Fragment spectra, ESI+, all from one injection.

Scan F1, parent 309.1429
291.134 100 C15H19N2O4+
292.137 19
99.081 12 C6H11O+
121.040 11 C6H5N2O+
99.044 10 C5H7O2+
107.086 8 C8H11+
125.096 8
123.081 8
121.101 7 C9H13+
211.075 7 C14H11O2+
117.091 7 C6H13O2+
273.123 6 C15H17N2O3+
93.070 6 C7H9+
109.065 6 C7H9O+
85.065 6 C5H9O+
95.086 5 C7H11+
109.101 5 C8H13+
81.070 5 C6H9+
133.101 5 C10H13+
119.086 5 C9H11+
163.112 5 C11H15O+
209.117 4 C12H17O3+
95.050 4 C6H7O+
145.101 4 C11H13+
149.096 4 C10H13O+
125.060 4 C7H9O2+
ID: Ion C15H21N2O5+, likely [M+H]+ of C15H20N2O5; structure open. Estimated probability 0.90. RT = 175 s

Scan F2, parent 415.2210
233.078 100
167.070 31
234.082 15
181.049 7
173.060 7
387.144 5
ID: No annotation. RT = 178 s

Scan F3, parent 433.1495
107.050 100 C7H7O+
263.055 54 C13H11O6+
131.049 48 C9H7O+
195.029 46 C9H7O5+
307.169 38
187.112 35 C13H15O+
245.044 34 C13H9O5+
287.091 31 C16H15O5+
181.050 28 C9H9O4+
85.029 27 C4H5O2+
133.065 22 C9H9O+
173.096 22 C12H13O+
219.029 22 C11H7O5+
147.080 19 C10H11O+
125.096 18
167.071 18 C9H11O3+
161.060 14 C10H9O2+
99.044 14 C5H7O2+
245.138 14
213.128 13 C15H17O+
159.080 13 C11H11O+
153.018 13 C7H5O4+
361.179 12
121.065 12 C8H9O+
135.080 12 C9H11O+
109.065 11 C7H9O+
308.173 10
264.058 10
ID: Ion C22H25O9+, likely [M+H]+ of C22H24O9; structure open. Estimated probability 0.90. RT = 196 s

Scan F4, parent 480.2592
107.049 100 C7H7O+
283.169 47 C19H23O2+
189.127 24 C13H17O+
137.060 17 C8H9O2+
284.173 12
89.060 10 C4H9O2+
480.264 8 C25H38NO8+ precursor
125.096 8
108.053 8
85.029 8 C4H5O2+
133.065 7 C9H9O+
147.080 7 C10H11O+
140.144 5
99.045 5 C5H7O2+
133.086 5 C6H13O3+
190.131 4
109.065 4 C7H9O+
ID: The ion is C25H38NO8+. Likely class: Diarylheptanoids. Estimated probability 1.00. RT = 204 s

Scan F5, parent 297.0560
297.056 100 C14H15Cl2N2O+ precursor
158.976 36 C7H5Cl2+
160.973 18
200.987 18 C9H7Cl2O+
255.008 16 C11H9Cl2N2O+
109.076 15 C6H9N2+
176.039 15 C11H9Cl+•
202.984 10
257.005 9
172.992 7 C8H7Cl2+
81.045 6 C4H5N2+ from *Cn1ccnc1
125.096 4
159.980 3
174.989 3
178.036 3
184.992 2 C9H7Cl2+
199.008 2 C10H9Cl2+
201.990 2
256.012 2
211.008 2 C11H9Cl2+
186.989 2
177.042 2
ID: [M+H]+ of C14H14Cl2N2O: imazalil, C=CCOC(Cn1ccnc1)c1ccc(Cl)cc1Cl. Likely class: Benzene and substituted derivatives. Estimated probability 0.98. RT = 223 s.
Possible structures for C14H14Cl2N2O [M+H]+ (probability): imazalil, C=CCOC(Cn1ccnc1)c1ccc(Cl)cc1Cl 98% | something else 2%

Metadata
Listed for the study as a whole: Homo sapiens, environmental samples
MS platform: Orbitrap (Q-Exactive)
Preparation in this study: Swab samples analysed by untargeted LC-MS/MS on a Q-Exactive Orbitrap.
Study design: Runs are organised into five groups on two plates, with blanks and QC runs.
Material: swab
